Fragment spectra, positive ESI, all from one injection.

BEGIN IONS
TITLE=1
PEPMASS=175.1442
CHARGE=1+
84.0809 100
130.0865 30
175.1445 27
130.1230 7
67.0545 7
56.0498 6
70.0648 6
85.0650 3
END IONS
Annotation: Putatively N6,N6-Dimethyllysine (C8H18N2O2, [M+H]+): CN(C)CCCCC(N)C(=O)O. Retention time: 16.4 min.
Peaks:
  56.0498 C3H6N+
  67.0545 C5H7+
  84.0809 C5H10N+ loss of C3H9NO2
  85.0650 C5H9O+ loss of C3H10N2O
  130.0865 C6H12NO2+ loss of C2H7N
  130.1230 C7H16NO+ loss of CH3NO
  175.1445 C8H19N2O2+ precursor

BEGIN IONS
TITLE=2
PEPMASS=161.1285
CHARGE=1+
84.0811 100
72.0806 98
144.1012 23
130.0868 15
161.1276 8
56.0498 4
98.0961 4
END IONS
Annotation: Formula C7H16N2O2, ion [M+H]+. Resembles N-Methyllysine (C(=O)(O)C(N)CCCCNC) but not peak for peak; possibly an isomer. Alternative with the same formula: CC(NCCCCN)C(=O)O. Retention time: 17.3 min.
Peaks:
  56.0498 C3H6N+
  84.0811 C5H10N+ loss of C2H7NO2
  98.0961 C6H12N+ loss of CH5NO2
  130.0868 C6H12NO2+ loss of CH5N
  144.1012 C7H14NO2+ loss of NH3
  161.1276 C7H17N2O2+ precursor

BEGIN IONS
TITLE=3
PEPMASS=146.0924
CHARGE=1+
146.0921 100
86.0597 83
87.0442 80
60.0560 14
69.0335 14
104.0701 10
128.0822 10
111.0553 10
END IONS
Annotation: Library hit: 4-guanidinobutanoic acid; C5H11N3O2; [M+H]+; N=C(N)NCCCC(=O)O. Retention time: 12.5 min.
Peaks:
  69.0335 C4H5O+ loss of CH7N3O
  86.0597 C4H8NO+ loss of CH4N2O
  87.0442 C4H7O2+ (*CCCC(=O)O)
  104.0701 C4H10NO2+ loss of CH2N2
  111.0553 C5H7N2O+ loss of H2O + NH3
  128.0822 C5H10N3O+ loss of H2O
  146.0921 C5H12N3O2+ precursor

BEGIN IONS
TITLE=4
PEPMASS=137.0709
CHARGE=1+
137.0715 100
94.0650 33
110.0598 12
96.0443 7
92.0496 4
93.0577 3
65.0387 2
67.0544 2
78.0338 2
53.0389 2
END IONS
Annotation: 1-Methylnicotinamide, C7H9N2O, [M]+, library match (level 2). SMILES C[n+]1cccc(C(N)=O)c1. Retention time: 21.8 min.
Peaks:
  53.0389 C4H5+ loss of C3H4N2O
  65.0387 C5H5+ loss of C2H4N2O
  67.0544 C5H7+ loss of C2H2N2O
  78.0338 C5H4N+ loss of C2H5NO
  92.0496 C6H6N+ loss of CH3NO
  94.0650 C6H8N+ loss of HNCO
  96.0443 C5H6NO+ loss of C2H3N
  110.0598 C6H8NO+ loss of HCN
  137.0715 C7H9N2O+ precursor

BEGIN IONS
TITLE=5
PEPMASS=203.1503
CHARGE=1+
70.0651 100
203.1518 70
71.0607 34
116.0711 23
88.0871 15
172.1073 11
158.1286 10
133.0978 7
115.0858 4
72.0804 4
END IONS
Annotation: C8H18N4O2, seen as [M+H]+. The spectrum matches Symmetric dimethylarginine, C(CCNC(=NC)NC)C(N)C(=O)O (MSI level 2). Alternative with the same formula: N,N-dimethylarginine (CN(C)C(=N)NCCCC(N)C(=O)O). Retention time: 16.2 min.
Peaks:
  70.0651 C4H8N+
  71.0607 C3H7N2+
  72.0804 C4H10N+
  88.0871 C3H10N3+
  115.0858 C5H11N2O+ loss of C3H8N2O
  116.0711 C5H10NO2+ loss of C3H9N3
  133.0978 C5H13N2O2+ loss of C3H6N2
  158.1286 C7H16N3O+ loss of CH3NO
  172.1073 C7H14N3O2+ loss of CH5N
  203.1518 C8H19N4O2+ precursor

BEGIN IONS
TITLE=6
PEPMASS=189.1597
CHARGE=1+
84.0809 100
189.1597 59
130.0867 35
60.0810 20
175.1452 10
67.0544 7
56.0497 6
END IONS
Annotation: Putatively Nepsilon,nepsilon,nepsilon-trimethyllysine (C9H20N2O2, [M+H]+): C(CCC(N)C(=O)[O-])C[N+](C)(C)C. Retention time: 16.1 min.
Peaks:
  56.0497 C3H6N+
  60.0810 C3H10N+ protonated trimethylamine
  67.0544 C5H7+
  84.0809 C5H10N+
  130.0867 C6H12NO2+ loss of C3H9N
  189.1597 C9H21N2O2+ precursor

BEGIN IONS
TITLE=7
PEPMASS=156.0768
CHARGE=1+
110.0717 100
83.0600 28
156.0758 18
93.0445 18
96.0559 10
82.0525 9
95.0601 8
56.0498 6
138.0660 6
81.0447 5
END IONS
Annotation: [M+H]+ of histidine (C6H9N3O2); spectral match. NC(Cc1c[nH]cn1)C(=O)O. Retention time: 12.1 min.
Peaks:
  56.0498 C3H6N+
  81.0447 C4H5N2+ (*Cc1c[nH]cn1)
  83.0600 C4H7N2+ (*Cc1c[nH]cn1)
  93.0445 C5H5N2+ loss of CH5NO2
  95.0601 C5H7N2+ loss of CH3NO2
  110.0717 C5H8N3+ histidine immonium
  156.0758 C6H10N3O2+ precursor

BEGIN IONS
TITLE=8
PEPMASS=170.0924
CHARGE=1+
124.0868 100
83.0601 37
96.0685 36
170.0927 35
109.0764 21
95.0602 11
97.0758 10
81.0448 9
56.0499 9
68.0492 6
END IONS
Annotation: Neutral formula C7H11N3O2 ([M+H]+); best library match 3-methylhistidine, SMILES C(N)(Cc1cncn1C)C(=O)O. Alternative with the same formula: alpha-Methylhistidine (CC(N)(Cc1c[nH]cn1)C(=O)O). Retention time: 11.9 min.
Peaks:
  56.0499 C3H6N+
  68.0492 C4H6N+
  81.0448 C4H5N2+ loss of C3H7NO2
  83.0601 C4H7N2+ loss of C3H5NO2
  95.0602 C5H7N2+ loss of C2H5NO2
  97.0758 C5H9N2+ loss of C2H3NO2
  109.0764 C6H9N2+ loss of CH3NO2
  124.0868 C6H10N3+ loss of CH2O2
  170.0927 C7H12N3O2+ precursor

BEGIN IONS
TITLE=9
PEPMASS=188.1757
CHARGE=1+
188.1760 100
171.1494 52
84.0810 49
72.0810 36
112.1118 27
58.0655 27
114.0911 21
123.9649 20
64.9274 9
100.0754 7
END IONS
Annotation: [M+H]+ of C9H21N3O. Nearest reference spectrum N8-Acetylspermidine, CC(O)=NCCCCNCCCN; the fit is partial, so an isomer is as likely. Retention time: 12.6 min.
Peaks:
  58.0655 C3H8N+
  72.0810 C4H10N+
  84.0810 C5H10N+
  100.0754 C5H10NO+ loss of C4H12N2
  112.1118 C7H14N+ loss of C2H8N2O
  114.0911 C6H12NO+ loss of C3H10N2
  171.1494 C9H19N2O+ loss of NH3
  188.1760 C9H22N3O+ precursor

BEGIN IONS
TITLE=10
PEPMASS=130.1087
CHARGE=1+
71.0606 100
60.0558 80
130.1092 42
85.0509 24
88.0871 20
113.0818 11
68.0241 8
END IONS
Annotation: Ion C4H12N5+; neutral C4H11N5, RDBE 2; structure open. Retention time: 11.8 min.
Peaks:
  71.0606 C3H7N2+ loss of CH5N3
  88.0871 C3H10N3+ loss of CH2N2
  113.0818 C4H9N4+ loss of NH3
  130.1092 C4H12N5+ precursor

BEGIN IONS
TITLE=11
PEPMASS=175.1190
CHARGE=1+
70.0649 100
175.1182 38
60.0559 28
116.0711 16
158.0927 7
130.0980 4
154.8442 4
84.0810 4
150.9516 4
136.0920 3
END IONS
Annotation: Putatively Arginine (C6H14N4O2, [M+H]+): N=C(N)NCCCC(N)C(=O)O. Retention time: 20.1 min.
Peaks:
  70.0649 C4H8N+
  116.0711 C5H10NO2+ (*CCCC(N)C(=O)O)
  130.0980 C5H12N3O+ loss of CH3NO
  158.0927 C6H12N3O2+ loss of NH3
  175.1182 C6H15N4O2+ precursor

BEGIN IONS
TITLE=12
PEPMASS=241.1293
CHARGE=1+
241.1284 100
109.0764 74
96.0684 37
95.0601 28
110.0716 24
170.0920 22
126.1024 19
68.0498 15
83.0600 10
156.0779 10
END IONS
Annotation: C10H16N4O3, seen as [M+H]+. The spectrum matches Anserine, Cn1cncc1CC(N=C(O)CCN)C(=O)O (MSI level 2). Retention time: 11.6 min.
Peaks:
  68.0498 C4H6N+
  83.0600 C4H7N2+ (*c1cncn1C)
  95.0601 C5H7N2+ (*Cc1cncn1C)
  109.0764 C6H9N2+
  126.1024 C6H12N3+
  170.0920 C7H12N3O2+ loss of C3H5NO
  241.1284 C10H17N4O3+ precursor

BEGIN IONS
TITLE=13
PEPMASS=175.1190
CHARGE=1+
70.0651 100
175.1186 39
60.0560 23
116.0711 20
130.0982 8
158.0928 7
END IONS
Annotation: Putatively Arginine (C6H14N4O2, [M+H]+): N=C(N)NCCCC(N)C(=O)O. Retention time: 19.6 min.
Peaks:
  70.0651 C4H8N+
  116.0711 C5H10NO2+ (*CCCC(N)C(=O)O)
  130.0982 C5H12N3O+ loss of CH3NO
  158.0928 C6H12N3O2+ loss of NH3
  175.1186 C6H15N4O2+ precursor

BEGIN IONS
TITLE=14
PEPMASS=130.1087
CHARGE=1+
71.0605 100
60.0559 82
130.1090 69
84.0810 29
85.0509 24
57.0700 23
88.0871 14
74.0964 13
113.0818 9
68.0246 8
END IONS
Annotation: C4H12N5+ fits the precursor and fragments; [M+H]+ of C4H11N5. Structure not assigned. Retention time: 14.7 min.
Peaks:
  71.0605 C3H7N2+ loss of CH5N3
  88.0871 C3H10N3+ loss of CH2N2
  113.0818 C4H9N4+ loss of NH3
  130.1090 C4H12N5+ precursor

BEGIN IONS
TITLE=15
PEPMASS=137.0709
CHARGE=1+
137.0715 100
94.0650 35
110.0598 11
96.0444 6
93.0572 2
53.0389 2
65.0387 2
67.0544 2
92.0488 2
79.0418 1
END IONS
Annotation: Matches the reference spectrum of 1-Methylnicotinamide. Formula C7H9N2O, ion [M]+, structure C[n+]1cccc(C(N)=O)c1. Retention time: 22.5 min.
Peaks:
  53.0389 C4H5+ loss of C3H4N2O
  65.0387 C5H5+ loss of C2H4N2O
  67.0544 C5H7+ loss of C2H2N2O
  92.0488 C6H6N+ loss of CH3NO
  94.0650 C6H8N+ loss of HNCO
  96.0444 C5H6NO+ loss of C2H3N
  110.0598 C6H8NO+ loss of HCN
  137.0715 C7H9N2O+ precursor

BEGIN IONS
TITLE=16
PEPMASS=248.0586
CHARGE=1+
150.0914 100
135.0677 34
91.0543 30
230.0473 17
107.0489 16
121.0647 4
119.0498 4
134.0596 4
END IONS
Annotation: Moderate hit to Phenylephrine 3-O-sulfate, CNCC(O)c1cccc(OS(=O)(=O)O)c1; C9H13NO5S as [M+H]+. The formula is firmer than the structure. Retention time: 12.3 min.
Peaks:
  91.0543 C7H7+
  107.0489 C7H7O+
  119.0498 C8H7O+
  121.0647 C8H9O+
  134.0596 C8H8NO+
  135.0677 C8H9NO+•
  150.0914 C9H12NO+ loss of H2O4S

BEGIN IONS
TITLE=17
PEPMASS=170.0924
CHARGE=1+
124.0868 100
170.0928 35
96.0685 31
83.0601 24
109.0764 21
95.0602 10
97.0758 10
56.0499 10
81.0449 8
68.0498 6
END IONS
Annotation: Neutral formula C7H11N3O2 ([M+H]+); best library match 3-methylhistidine, SMILES Cn1cncc1CC(N)C(=O)O. The spectrum does not separate it from alpha-Methylhistidine (CC(N)(Cc1c[nH]cn1)C(=O)O). Retention time: 12.7 min.
Peaks:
  56.0499 C3H6N+
  68.0498 C4H6N+
  81.0449 C4H5N2+ loss of C3H7NO2
  83.0601 C4H7N2+ loss of C3H5NO2
  95.0602 C5H7N2+ loss of C2H5NO2
  97.0758 C5H9N2+ loss of C2H3NO2
  109.0764 C6H9N2+ loss of CH3NO2
  124.0868 C6H10N3+ loss of CH2O2
  170.0928 C7H12N3O2+ precursor

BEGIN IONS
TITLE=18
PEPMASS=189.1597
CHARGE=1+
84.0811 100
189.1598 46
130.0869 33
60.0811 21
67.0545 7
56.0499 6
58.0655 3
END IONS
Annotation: [M+H]+, C9H20N2O2, C[N+](C)(C)CCCCC(N)C(=O)[O-], Nepsilon,nepsilon,nepsilon-trimethyllysine [level 2]. Retention time: 16.9 min.
Peaks:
  56.0499 C3H6N+
  60.0811 C3H10N+ protonated trimethylamine
  67.0545 C5H7+
  84.0811 C5H10N+
  130.0869 C6H12NO2+ loss of C3H9N
  189.1598 C9H21N2O2+ precursor

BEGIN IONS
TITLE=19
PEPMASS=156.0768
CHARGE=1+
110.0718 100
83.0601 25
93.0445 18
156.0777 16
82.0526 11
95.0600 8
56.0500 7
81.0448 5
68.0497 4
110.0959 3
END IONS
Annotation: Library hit: histidine; C6H9N3O2; [M+H]+; NC(Cc1c[nH]cn1)C(=O)O. Retention time: 13.2 min.
Peaks:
  56.0500 C3H6N+
  68.0497 C4H6N+ loss of C2H4N2O2
  81.0448 C4H5N2+ (*Cc1c[nH]cn1)
  83.0601 C4H7N2+ (*Cc1c[nH]cn1)
  93.0445 C5H5N2+ loss of CH5NO2
  95.0600 C5H7N2+ loss of CH3NO2
  110.0718 C5H8N3+ histidine immonium
  156.0777 C6H10N3O2+ precursor

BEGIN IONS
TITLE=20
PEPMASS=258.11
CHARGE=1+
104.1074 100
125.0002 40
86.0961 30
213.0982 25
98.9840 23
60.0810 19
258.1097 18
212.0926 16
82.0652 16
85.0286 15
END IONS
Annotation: [M+H]+ of C8H20NO6P. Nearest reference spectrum Glycero-3-phosphocholine, C[N+](C)(C)CCOP(=O)([O-])OCC(O)CO; the fit is partial, so an isomer is as likely. Retention time: 11.6 min.
Peaks:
  60.0810 C3H10N+
  86.0961 C5H12N+
  98.9840 H4O4P+
  104.1074 C5H14NO+
  125.0002 C2H6O4P+
  258.1097 C8H21NO6P+ precursor

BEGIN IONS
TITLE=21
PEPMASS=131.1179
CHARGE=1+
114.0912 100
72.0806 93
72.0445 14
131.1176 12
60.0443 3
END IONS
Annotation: [M+H]+, C6H14N2O, CC(=O)NCCCCN, N-acetylputrescine [level 2]. Retention time: 16.6 min.
Peaks:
  60.0443 C2H6NO+ loss of C4H9N
  72.0445 C3H6NO+ loss of C3H9N
  72.0806 C4H10N+ (*CCCCN)
  114.0912 C6H12NO+ loss of NH3
  131.1176 C6H15N2O+ precursor

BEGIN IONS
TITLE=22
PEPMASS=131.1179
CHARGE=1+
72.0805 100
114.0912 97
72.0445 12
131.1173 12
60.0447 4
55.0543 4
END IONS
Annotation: [M+H]+ of N-acetylputrescine (C6H14N2O); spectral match. CC(=O)NCCCCN. Retention time: 17.2 min.
Peaks:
  55.0543 C4H7+ loss of C2H8N2O
  60.0447 C2H6NO+ loss of C4H9N
  72.0445 C3H6NO+ loss of C3H9N
  72.0805 C4H10N+ (*CCCCN)
  114.0912 C6H12NO+ loss of NH3
  131.1173 C6H15N2O+ precursor

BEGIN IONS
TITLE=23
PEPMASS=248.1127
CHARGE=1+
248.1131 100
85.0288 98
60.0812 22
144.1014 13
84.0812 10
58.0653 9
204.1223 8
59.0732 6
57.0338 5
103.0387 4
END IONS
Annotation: Level 2: Malonylcarnitine | C10H17NO6 | [M+H]+ | C[N+](C)(C)CC(CC(=O)[O-])OC(=O)CC(=O)O Lipid shorthand: CAR 3:1;O2. Retention time: 11.0 min.
Peaks:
  57.0338 C3H5O+
  58.0653 C3H8N+ dimethyliminium
  60.0812 C3H10N+ protonated trimethylamine
  85.0288 C4H5O2+ acylcarnitine marker
  144.1014 C7H14NO2+ (*C(CC(=O)[O-])C[N+](C)(C)C)
  204.1223 C9H18NO4+ loss of CO2
  248.1131 C10H18NO6+ precursor

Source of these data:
Species: Homo sapiens
MS platform: Q Exactive
Run details: smoking: NonSmoker; clinical group: resistant hypertension patients; material: urine; extract: chloroform/methanol/water (1:3:1); method: pHILIC, Q Exactive, positive mode MS/MS
Dataset: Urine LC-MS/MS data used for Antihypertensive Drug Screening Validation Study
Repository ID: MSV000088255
